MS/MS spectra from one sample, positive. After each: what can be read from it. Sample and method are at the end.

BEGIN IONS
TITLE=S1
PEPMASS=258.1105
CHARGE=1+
86.0966 25 C5H12N+
98.9837 16 H4O4P+
104.1070 62 C5H14NO+ choline
105.1111 2
124.0383 4
124.9998 100 C2H6O4P+
143.0101 5
166.0624 6 C5H13NO3P+ (*P(=O)([O-])OCC[N+](C)(C)C)
184.0736 67
185.0746 3
258.1116 7 C8H21NO6P+ (precursor)
END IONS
Neutral formula C8H20NO6P ([M+H]+); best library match Glycero-3-phosphocholine, SMILES C[N+](C)(C)CCOP(=O)([O-])OCC(O)CO. Belongs to Lipids and lipid-like molecules > Glycerophospholipids. It comes off at 18 s.

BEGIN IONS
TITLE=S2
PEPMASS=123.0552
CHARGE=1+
78.0339 29 C5H4N+ (CH3NO lost)
79.0407 5
80.0496 100 C5H6N+ (HNCO lost)
81.0530 7
96.0443 36 C5H6NO+ (HCN lost)
97.0481 3
105.0444 3
106.0285 3
123.0552 63 C6H7N2O+ (precursor)
END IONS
[M+H]+ of C6H6N2O: Nicotinamide, NC(=O)c1cccnc1. Class: Pyridines and derivatives. (p = 0.91). It comes off at 20 s.
Possible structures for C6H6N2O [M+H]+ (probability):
- Nicotinamide, NC(=O)c1cccnc1 (0.91)
- none of these (0.09)

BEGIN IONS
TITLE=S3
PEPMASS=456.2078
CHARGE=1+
85.0280 7 C4H5O2+
86.0964 4
88.0398 4
97.0283 5 C5H5O2+
127.0389 11 C6H7O3+
132.1018 13 C6H14NO2+
136.0611 9 C4H10NO4+
143.0576 4
144.1021 9 C7H14NO2+
145.0505 5 C6H9O4+
161.0700 5
164.1064 4
210.1122 19 C11H16NO3+
211.1169 3
212.1284 12 C11H18NO3+
230.1383 46 C11H20NO4+
231.1415 6
248.1510 8
258.1339 54 C12H20NO5+
259.1373 7
276.1447 100 C12H22NO6+
277.1480 15
392.1909 7 C17H30NO9+ (CH2O2 + H2O lost)
438.1968 9 C18H32NO11+ (H2O lost)
439.1987 3
END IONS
Ion C18H34NO12+, likely [M+H]+ of C18H33NO12; structure open. (p = 0.98). It comes off at 24 s.
Possible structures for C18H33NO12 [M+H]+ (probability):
- CC(C)CC(NCC1(O)OCC(O)C(OC2OC(CO)C(O)C(O)C2O)C1O)C(=O)O (0.23)
- CC(C)CC(NCC1(O)OC(CO)C(OC2OC(CO)C(O)C(O)C2O)C1O)C(=O)O (0.13)
- none of these (0.64)

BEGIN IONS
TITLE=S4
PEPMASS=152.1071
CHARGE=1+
65.0391 3
77.0389 24 C6H5+ (C3H9NO lost)
80.0488 2
91.0541 49 C7H7+ (C2H7NO lost)
92.0564 4
93.0331 2
93.0698 25 C7H9+ (C2H5NO lost)
94.0420 3
94.0683 2
95.0493 30 C6H7O+ (C3H7N lost)
96.0526 3
102.0456 4
103.0255 2
103.0541 93 C8H7+ (CH7NO lost)
104.0590 6
105.0438 72
106.0485 9
108.0435 4 C6H6NO+ (C3H8 lost)
108.0826 3
109.0511 4
110.0359 6
121.0648 100 C8H9O+ (CH5N lost)
122.0664 11
135.0292 17
136.0138 3
136.0384 6
150.0932 3
END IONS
Composition C9H14NO+; not identified further. (p = 1.00). It comes off at 25 s.

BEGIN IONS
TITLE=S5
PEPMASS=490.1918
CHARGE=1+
85.0287 7 C4H5O2+
97.0291 5 C5H5O2+
120.0806 18 C8H10N+
127.0394 6 C6H7O3+
130.0661 3
132.0806 16 C9H10N+
143.0573 4
144.0806 3
145.0495 9 C6H9O4+
161.0679 5
162.0908 3
166.0870 27 C9H12NO2+
178.0862 14 C10H12NO2+
198.0915 3
244.0969 14 C14H14NO3+
245.0992 4
246.1133 7 C14H16NO3+
264.1233 36 C14H18NO4+
265.1253 7
274.1071 3
282.1319 3
292.1180 48 C15H18NO5+
293.1214 10
310.1291 100 C15H20NO6+
311.1320 19
426.1738 3
472.1815 10 C21H30NO11+ (H2O lost)
473.1928 3
END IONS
Ion C21H32NO12+, likely [M+H]+ of C21H31NO12; structure open. Class: Carboxylic acids and derivatives. (p = 0.99). It comes off at 32 s.
Possible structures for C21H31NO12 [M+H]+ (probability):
- O=C(O)C(Cc1ccccc1)NCC1(O)OCC(O)C(OC2OC(CO)C(O)C(O)C2O)C1O (0.24)
- O=C(O)C(Cc1ccccc1)NCC1(O)OC(CO)C(OC2OC(CO)C(O)C(O)C2O)C1O (in silico) (0.06)
- none of these (0.70)

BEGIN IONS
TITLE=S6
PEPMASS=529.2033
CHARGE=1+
127.0388 14 C6H7O3+
130.0642 21
132.0837 16
144.0794 29
146.0597 27 C9H8NO+
156.0794 25
188.0701 88 C11H10NO2+
189.0753 15
205.0990 12
218.0655 12 C8H12NO6+
229.0980 100 C13H13N2O2+
230.0813 13 C13H12NO3+
230.1011 18
258.1130 16 C15H16NO3+
271.1109 9 C20H15O+
276.1236 40 C15H18NO4+
296.0917 10
303.1360 14
313.1188 13
314.1025 13
331.1254 19 C14H21NO8+•
332.1160 50 C20H16N2O3+•
333.1249 14
349.1391 79 C17H21N2O6+
350.1423 12
438.1768 13 C21H28NO9+ (C2H5NO3 lost)
494.1660 9 C23H28NO11+ (H2O + NH3 lost)
511.1960 20
END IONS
Ion C23H33N2O12+, likely [M+H]+ of C23H32N2O12; structure open. (p = 0.98). It comes off at 87 s.

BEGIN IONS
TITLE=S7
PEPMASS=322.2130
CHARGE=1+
85.0267 9
117.0361 7
127.0396 25 C6H7O3+
145.0289 48 C9H5O2+
177.0546 100 C10H9O3+
178.0583 7
248.1268 13
305.1830 5
322.2132 14 C17H28N3O3+ (precursor)
END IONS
Ion C17H28N3O3+, likely [M+H]+ of C17H27N3O3; structure open. Class: Phenols. (p = 0.97). It comes off at 95 s.
Possible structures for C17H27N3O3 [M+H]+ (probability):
- COc1cc(C=CC(=O)NCCCCNCCCN)ccc1O (0.30)
- COc1cc(C=CC(=O)NCCCNCCCCN)ccc1O (in silico) (0.07)
- none of these (0.63)

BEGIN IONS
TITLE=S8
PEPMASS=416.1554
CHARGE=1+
81.0339 14 C5H5O+
85.0287 23 C4H5O2+
97.0283 21 C5H5O2+
99.0436 24 C5H7O2+
103.0383 31 C4H7O3+
109.0289 33 C6H5O2+
109.0527 7
110.0388 6
110.0600 83 C6H8NO+
111.0632 9
127.0391 100 C6H7O3+
128.0433 8
134.0607 32 C8H8NO+
145.0499 26 C6H9O4+
146.0579 9
152.0708 38 C8H10NO2+
164.0694 7
172.0754 19 C11H10NO+
176.0701 7 C10H10NO2+
187.0602 16 C8H11O5+
190.0834 6
200.0695 28
201.0742 5
218.0831 13
236.0950 12
271.0792 11
380.1408 6
398.1470 7
END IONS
Ion C18H26NO10+, likely [M+H]+ of C18H25NO10; structure open. Class: Saccharolipids. (p = 0.98). It comes off at 132 s.
Possible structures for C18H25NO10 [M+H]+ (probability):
- CC(O)(CC(=O)O)CC(=O)OCC1OC(Oc2ccc(N)cc2)C(O)C(O)C1O (in silico) (0.10)
- none of these (0.90)

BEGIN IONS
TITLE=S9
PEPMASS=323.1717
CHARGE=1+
112.0869 2
117.0333 8 C8H5O+
129.1140 4
130.0974 2 C5H12N3O+
145.0284 43 C9H5O2+
146.0318 5
147.1243 5 C5H15N4O+
149.0598 5 C9H9O2+
177.0548 100 C10H9O3+
178.0580 11
305.1603 4
323.1707 10 C15H23N4O4+ (precursor)
END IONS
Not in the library, but it fragments like Feruloyl agmatine (COc1cc(C=CC(=O)NCCCCN=C(N)N)ccc1O) offset by +15.9949 = +O. Likely C15H22N4O4, observed as [M+H]+. Suggests an extra oxygen (hydroxylated or oxidized form). The scaffold is a hypothesis. It comes off at 163 s.

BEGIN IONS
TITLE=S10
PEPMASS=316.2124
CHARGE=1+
81.0697 6 C6H9+
84.0809 5 C5H10N+
95.0853 2
102.0913 100 C5H12NO+
103.0934 4
115.0382 11 C5H7O3+
123.1166 30 C9H15+
124.1205 3
128.1071 7 C7H14NO+
184.1700 2
316.2135 18 C16H30NO5+ (precursor)
END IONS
Ion C16H30NO5+, likely [M+H]+ of C16H29NO5; structure open. Class: Fatty Acyls. (p = 0.91). It comes off at 167 s.
Possible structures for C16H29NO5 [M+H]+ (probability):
- COC(=O)CCC(=O)OCCN1C(C)(C)CC(O)CC1(C)C (0.11)
- CC1(C)CC(OC(=O)CCCC(=O)O)CC(C)(C)N1CCO (in silico) (0.03)
- COC(=O)CCC(=O)OC1CC(C)(C)N(CCO)C(C)(C)C1 (in silico) (0.03)
- none of these (0.83)

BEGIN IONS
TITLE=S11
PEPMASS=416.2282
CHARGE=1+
81.0699 7 C6H9+
84.0815 3
86.0953 4
99.0451 4
102.0917 5 C5H12NO+
115.0385 7 C5H7O3+
123.1175 23 C9H15+
124.1205 4
130.0647 4
142.0874 2
145.0494 35 C6H9O4+
146.0598 6 C9H8NO+
159.0656 11 C7H11O4+
159.0895 2
169.0942 2
184.0747 5
185.0739 4
188.0700 8 C11H10NO2+
189.1161 2
199.1815 3
202.1073 100 C9H16NO4+
203.1098 12
216.1230 34 C10H18NO4+
217.1239 3
228.1231 5 C11H18NO4+
229.1561 4
242.1351 2
416.2270 19 C20H34NO8+ (precursor)
END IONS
Ion C20H34NO8+, likely [M+H]+ of C20H33NO8; structure open. (p = 0.91). It comes off at 189 s.

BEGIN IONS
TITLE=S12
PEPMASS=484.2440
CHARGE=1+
104.1077 4
112.1131 2
117.0331 2
129.1391 4
135.0457 2
145.0288 23 C9H5O2+
146.1646 8 C7H20N3+
149.0596 2
163.0392 50 C9H7O3+
164.0439 4
177.0552 100 C10H9O3+
178.0572 12
184.0731 24
220.0968 49 C12H14NO3+
221.1002 6
234.1139 11
248.1291 17 C14H18NO3+
291.1714 5 C16H23N2O3+
304.2003 4
305.1868 6 C17H25N2O3+
308.1972 19 C16H26N3O3+
309.2007 4
322.2126 57 C17H28N3O3+
323.2159 10
467.2213 29
468.2225 11
469.2178 2
484.2441 29 C26H34N3O6+ (precursor)
END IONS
Composition C26H34N3O6+; not identified further. (p = 1.00). It comes off at 199 s.

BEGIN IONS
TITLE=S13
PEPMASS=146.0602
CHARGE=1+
89.0374 11
90.0465 8
91.0546 100 C7H7+ (C2HNO lost)
92.0577 8
103.0563 4
113.0286 11
117.0574 82 C8H7N+•
118.0652 83 C8H8N+ (CO lost)
119.0690 9
144.0482 5
END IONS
Composition C9H8NO+; not identified further. (p = 1.00). It comes off at 202 s.

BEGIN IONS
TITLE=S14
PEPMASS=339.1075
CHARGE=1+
117.0324 9
120.0823 4
145.0283 50 C9H5O2+
146.0291 5
149.0592 6 C9H9O2+
177.0555 100 C10H9O3+
178.0568 13
179.0571 3
END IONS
Composition C16H19O8+; not identified further. Class: Cinnamic acids and derivatives. (p = 0.99). It comes off at 203 s.

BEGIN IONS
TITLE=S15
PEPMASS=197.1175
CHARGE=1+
91.0541 39 C7H7+
93.0683 13
95.0489 7 C6H7O+
95.0853 4 C7H11+
105.0422 6
105.0702 56 C8H9+ (C3H8O3 lost)
106.0721 4
107.0848 24 C8H11+ (C3H6O3 lost)
109.0642 5 C7H9O+ (C4H8O2 lost)
109.1007 12 C8H13+ (C3H4O3 lost)
117.0699 6 C9H9+ (C2H8O3 lost)
118.0782 9
119.0563 5
119.0859 14 C9H11+ (C2H6O3 lost)
120.0928 7
121.0656 6 C8H9O+ (C3H8O2 lost)
123.1175 9 C9H15+ (C2H2O3 lost)
131.0841 10
133.1015 100 C10H13+ (CH2O2 + H2O lost)
135.1176 15 C10H15+ (CH2O3 lost)
137.0952 10 C9H13O+ (C2H4O2 lost)
138.0652 13
146.0731 8
151.1118 5 C10H15O+ (CH2O2 lost)
161.0973 22
179.1071 42 C11H15O2+ (H2O lost)
195.0859 5
197.1187 6 C11H17O3+ (precursor)
END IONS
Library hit: Loliolide; C11H16O3; [M+H]+; CC1(C)CC(O)CC2(C)OC(=O)C=C12. (Organoheterocyclic compounds / Benzofurans). It comes off at 204 s.

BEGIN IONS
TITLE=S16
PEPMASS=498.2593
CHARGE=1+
117.0334 2
129.1385 2
145.0287 22 C9H5O2+
177.0548 100 C10H9O3+
178.0584 12
234.1119 36 C13H16NO3+
235.1156 6
248.1284 7 C14H18NO3+
304.2031 4
305.1856 9 C17H25N2O3+
322.2133 41 C17H28N3O3+
323.2160 9
481.2335 16 C27H33N2O6+ (NH3 lost)
482.2367 5
498.2605 22 C27H36N3O6+ (precursor)
END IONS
Composition C27H36N3O6+; not identified further. Class: Phenols. (p = 1.00). It comes off at 212 s.

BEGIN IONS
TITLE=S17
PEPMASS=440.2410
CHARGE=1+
86.0961 9 C5H12N+
104.1076 24 C5H14NO+
116.0698 5 C5H10NO2+
120.0807 6 C8H10N+
125.0001 6 C2H6O4P+
184.0732 100
185.0759 6
185.1644 9
188.0727 3
199.0370 4
213.1593 6
229.1530 3
239.1635 4
257.1760 4
422.2233 3
440.2376 15 C19H39NO8P+ (precursor)
END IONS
[M+H]+ of PC 11:0, C19H38NO8P. (p = 0.95). It comes off at 216 s.

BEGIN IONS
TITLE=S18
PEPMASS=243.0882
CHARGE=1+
103.0539 4 C8H7+
118.0632 7
130.0646 10 C9H8N+
131.0671 2
143.0591 2
145.0753 21 C9H9N2+ (C3H2N2O2 lost)
157.0645 7
170.0717 24 C10H8N3+ (C2H3NO2 lost)
171.0740 2
172.0873 100 C10H10N3+ (C2HNO2 lost)
173.0902 9
182.0735 4
190.0984 6
197.0817 3 C11H9N4+ (CH2O2 lost)
198.0656 76 C11H8N3O+ (CH3NO lost)
199.0684 7
199.0982 3 C11H11N4+ (CO2 lost)
200.0817 13 C11H10N3O+ (HNCO lost)
216.0769 71 C11H10N3O2+ (HCN lost)
217.0782 4
218.0941 2
225.0775 4
227.0609 3
243.0876 56 C12H11N4O2+ (precursor)
END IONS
[M+H]+, C12H10N4O2, Cc1cc2nc3[nH]c(=O)[nH]c(=O)c3nc2cc1C, lumichrome [level 2]. Belongs to Organoheterocyclic compounds / Pteridines and derivatives. It comes off at 217 s.

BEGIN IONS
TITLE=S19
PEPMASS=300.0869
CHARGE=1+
91.0531 3
119.0490 29 C8H7O+
120.0541 3
147.0441 100 C9H7O2+
148.0476 10
END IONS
Composition C16H14NO5+; not identified further. Class: Cinnamic acids and derivatives. (p = 1.00). It comes off at 244 s.

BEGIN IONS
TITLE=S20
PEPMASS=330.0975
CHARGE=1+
117.0336 13 C8H5O+
145.0285 70 C9H5O2+
146.0314 6
149.0598 22 C9H9O2+
177.0545 100 C10H9O3+
178.0583 9
259.2057 4
328.1885 5
END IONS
Composition C17H16NO6+; not identified further. Class: Cinnamic acids and derivatives. (p = 1.00). It comes off at 250 s.

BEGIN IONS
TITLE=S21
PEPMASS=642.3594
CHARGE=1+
104.1063 44 C5H14NO+
177.0543 5 C10H9O3+
184.0730 100
185.0762 9
258.1147 5
534.3210 18
535.3195 4
552.3336 5 C31H43FN5O3+ (C2H3FN2O lost)
624.3493 9 C33H44F2N7O3+ (H2O lost)
625.3531 6
639.3812 5
642.3606 18 C33H46F2N7O4+ (precursor)
END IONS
Level 4: C33H45F2N7O4 | [M+H]+. It comes off at 262 s.

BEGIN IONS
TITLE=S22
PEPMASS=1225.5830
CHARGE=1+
129.0547 6 C6H9O3+
145.0499 5 C6H9O4+
147.0652 12 C6H11O4+
163.0599 4 C6H11O5+
253.1958 6 C19H25+
271.2061 14 C19H27O+
272.2099 3
273.0976 3 C12H17O7+
309.1193 11 C12H21O9+
325.1139 4 C12H21O10+
355.2645 3 C24H35O2+
395.2943 5 C27H39O2+
413.3056 43 C27H41O3+
414.3094 13
415.3133 3
431.3161 100 C27H43O4+
432.3197 28
433.3216 4
471.1693 2 C18H31O14+
575.3576 5
593.3693 13
594.3741 4
737.4103 2
739.4298 2 C32H67O18+
755.4234 6 C39H63O14+
756.4255 3
END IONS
Level 2: C57H92O28 | [M+H]+ | OCC1OC(OC2C(O)C(CO)OC(OC3C(OC4CCC5(C)C(=CCC6C5CCC5(C)C6CC6OC7(CCC(C)(COC8OC(CO)C(O)C(O)C8O)O7)C(C)C65)C4)OC(CO)C(OC4OC(C)C(O)C(O)C4O)C3O)C2O)C(O)C(O)C1O A positional isomer or stereoisomer could give the same spectrum. Compound class: Steroids and steroid derivatives. It comes off at 269 s.

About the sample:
Source given for the study: food metagenome
Mass spectrometer: maXis
Preparation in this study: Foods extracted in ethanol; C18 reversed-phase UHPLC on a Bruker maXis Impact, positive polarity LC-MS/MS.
Sample metadata: method: C18 RP-UHPLC, positive mode, maXis Impact; dose: 1x dilution; material: food; extract: ethanol
Project: FOOD Project - Plate 1
